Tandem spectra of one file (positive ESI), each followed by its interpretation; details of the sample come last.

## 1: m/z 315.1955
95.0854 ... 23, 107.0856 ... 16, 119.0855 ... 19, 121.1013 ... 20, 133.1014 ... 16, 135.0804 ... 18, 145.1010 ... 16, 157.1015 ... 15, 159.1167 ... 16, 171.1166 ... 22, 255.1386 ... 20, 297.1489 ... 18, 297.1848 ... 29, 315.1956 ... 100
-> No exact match. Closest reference: 7-hydroxy-10-(hydroxymethyl)-4,8,11,15-tetramethylbicyclo[11.2.0]pentadeca-4,8,14-trien-6-one, CC1=CC(=O)C(O)C(C)=CC(CO)C(C)CC2C=C(C)C2CC1 ([M+H-2H2O]+ 283.2056), shifted by +31.9898 (+O2). 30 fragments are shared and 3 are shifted. That gives C20H27O3+. The link is tentative. Retention 575 s.
Fragment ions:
  95.0854: C7H11+
  107.0856: C8H11+
  119.0855: C9H11+
  121.1013: C9H13+
  133.1014: C10H13+
  135.0804: C9H11O+
  157.1015: C12H13+
  159.1167: C12H15+
  171.1166: C13H15+
  255.1386: C17H19O2+ loss of C3H8O
  297.1848: C20H25O2+ loss of H2O
  315.1956: C20H27O3+ precursor

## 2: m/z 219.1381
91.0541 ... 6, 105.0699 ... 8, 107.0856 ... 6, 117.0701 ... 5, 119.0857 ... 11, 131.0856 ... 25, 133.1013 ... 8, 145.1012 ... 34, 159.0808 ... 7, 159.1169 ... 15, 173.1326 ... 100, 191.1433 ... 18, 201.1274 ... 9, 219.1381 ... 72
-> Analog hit: parthenolide | C=C1C(=O)OC2C1CCC(C)=CCCC1(C)OC21 | [M+H-H2O]+ | delta -12.0000 | -C. 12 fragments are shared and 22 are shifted. Ion formula C14H19O2+. The link is tentative. Retention 577 s.
Fragment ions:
  91.0541: C7H7+
  105.0699: C8H9+
  107.0856: C8H11+
  117.0701: C9H9+
  119.0857: C9H11+
  131.0856: C10H11+ loss of C4H8O2
  133.1013: C10H13+ loss of C4H6O2
  159.0808: C11H11O+ loss of C3H8O
  159.1169: C12H15+ loss of C2H4O2
  173.1326: C13H17+ loss of CH2O2
  191.1433: C13H19O+ loss of CO
  201.1274: C14H17O+ loss of H2O
  219.1381: C14H19O2+ precursor

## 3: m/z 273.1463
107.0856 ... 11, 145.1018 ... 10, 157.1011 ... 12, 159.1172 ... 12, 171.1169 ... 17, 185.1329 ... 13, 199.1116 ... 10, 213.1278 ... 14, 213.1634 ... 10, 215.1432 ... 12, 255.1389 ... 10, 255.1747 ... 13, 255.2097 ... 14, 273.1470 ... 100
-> Ion C15H22NaO3+, likely [M+Na]+ of C15H22O3; structure open. Retention 578 s.
Fragment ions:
  107.0856: C8H11+
  157.1011: C12H13+
  159.1172: C12H15+
  171.1169: C13H15+
  185.1329: C14H17+ loss of CH5NaO3
  199.1116: C14H15O+ loss of CH7NaO2
  213.1278: C15H17O+ loss of H5NaO2
  215.1432: C15H19O+ loss of H3NaO2
  273.1470: C15H22NaO3+ precursor

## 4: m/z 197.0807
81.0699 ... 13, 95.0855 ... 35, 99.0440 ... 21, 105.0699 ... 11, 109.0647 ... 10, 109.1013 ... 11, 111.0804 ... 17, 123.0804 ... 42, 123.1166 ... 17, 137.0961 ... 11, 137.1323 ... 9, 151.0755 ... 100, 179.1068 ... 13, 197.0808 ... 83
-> Ion C10H13O4+, likely [M+H]+ of C10H12O4; structure open. Retention 584 s.
Fragment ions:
  81.0699: C6H9+
  95.0855: C7H11+
  99.0440: C5H7O2+ loss of C5H6O2
  105.0699: C8H9+ loss of C2H4O4
  109.0647: C7H9O+ loss of C3H4O3
  109.1013: C8H13+ loss of C2O4
  111.0804: C7H11O+ loss of C3H2O3
  123.0804: C8H11O+ loss of C2H2O3
  151.0755: C9H11O2+ loss of CH2O2
  197.0808: C10H13O4+ precursor

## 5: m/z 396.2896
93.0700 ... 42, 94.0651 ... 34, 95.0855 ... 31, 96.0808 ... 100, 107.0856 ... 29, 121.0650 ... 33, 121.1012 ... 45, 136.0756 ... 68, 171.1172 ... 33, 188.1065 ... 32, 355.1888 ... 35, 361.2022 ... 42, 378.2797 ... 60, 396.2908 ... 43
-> Ion formula C26H38NO2+; adduct and structure open. Retention 588 s.
Fragment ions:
  93.0700: C7H9+
  94.0651: C6H8N+
  95.0855: C7H11+
  96.0808: C6H10N+
  107.0856: C8H11+
  121.0650: C8H9O+
  121.1012: C9H13+
  136.0756: C8H10NO+
  171.1172: C13H15+
  188.1065: C12H14NO+
  378.2797: C26H36NO+ loss of H2O
  396.2908: C26H38NO2+ precursor

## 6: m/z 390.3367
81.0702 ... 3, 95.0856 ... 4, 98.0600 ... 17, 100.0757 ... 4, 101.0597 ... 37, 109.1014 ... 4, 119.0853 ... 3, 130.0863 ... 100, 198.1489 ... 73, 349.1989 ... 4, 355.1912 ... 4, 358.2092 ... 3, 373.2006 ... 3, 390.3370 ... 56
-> Ion formula C25H44NO2+; adduct and structure open. Retention 592 s.
Fragment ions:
  95.0856: C7H11+
  98.0600: C5H8NO+
  100.0757: C5H10NO+
  101.0597: C5H9O2+
  130.0863: C6H12NO2+
  198.1489: C11H20NO2+
  390.3370: C25H44NO2+ precursor

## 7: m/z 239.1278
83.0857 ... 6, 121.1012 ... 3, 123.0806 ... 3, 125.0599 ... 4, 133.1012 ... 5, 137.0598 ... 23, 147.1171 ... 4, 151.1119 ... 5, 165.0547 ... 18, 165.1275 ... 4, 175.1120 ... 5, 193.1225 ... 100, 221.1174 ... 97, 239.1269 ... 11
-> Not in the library, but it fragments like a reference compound (CC(C(=O)O)=C1CCC2(C)CCC(O)C(C)C2C1=O) offset by -28.0313 = -C2H4. 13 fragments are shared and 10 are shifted. Formula C13H18O4, [M+H]+. The scaffold is a hypothesis. Retention 595 s.
Fragment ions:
  83.0857: C6H11+
  121.1012: C9H13+
  123.0806: C8H11O+
  133.1012: C10H13+
  147.1171: C11H15+ loss of C2H4O4
  165.1275: C11H17O+ loss of C2H2O3
  175.1120: C12H15O+ loss of CH2O2 + H2O
  193.1225: C12H17O2+ loss of CH2O2
  221.1174: C13H17O3+ loss of H2O
  239.1269: C13H19O4+ precursor

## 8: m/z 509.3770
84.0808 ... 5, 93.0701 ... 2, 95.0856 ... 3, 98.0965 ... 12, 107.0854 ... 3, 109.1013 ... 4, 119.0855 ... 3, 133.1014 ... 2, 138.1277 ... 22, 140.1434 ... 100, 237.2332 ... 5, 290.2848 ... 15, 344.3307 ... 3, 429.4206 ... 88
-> The ion is best explained as C29H53N2O3S+. Retention 599 s.
Fragment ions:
  84.0808: C5H10N+
  98.0965: C6H12N+
  109.1013: C8H13+
  138.1277: C9H16N+
  140.1434: C9H18N+
  237.2332: C15H29N2+
  290.2848: C20H36N+
  429.4206: C29H53N2+ loss of SO3

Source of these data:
Source given for the study: environmental samples
Mass spectrometer: Q Exactive
Study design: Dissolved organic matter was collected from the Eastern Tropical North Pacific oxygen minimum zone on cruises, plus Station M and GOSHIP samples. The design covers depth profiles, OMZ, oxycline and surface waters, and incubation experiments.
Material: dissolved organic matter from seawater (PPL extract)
Extract: solid phase extraction (PPL), methanol
Method: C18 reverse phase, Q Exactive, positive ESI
Title: Lab ETNP 2017 and 2018
MassIVE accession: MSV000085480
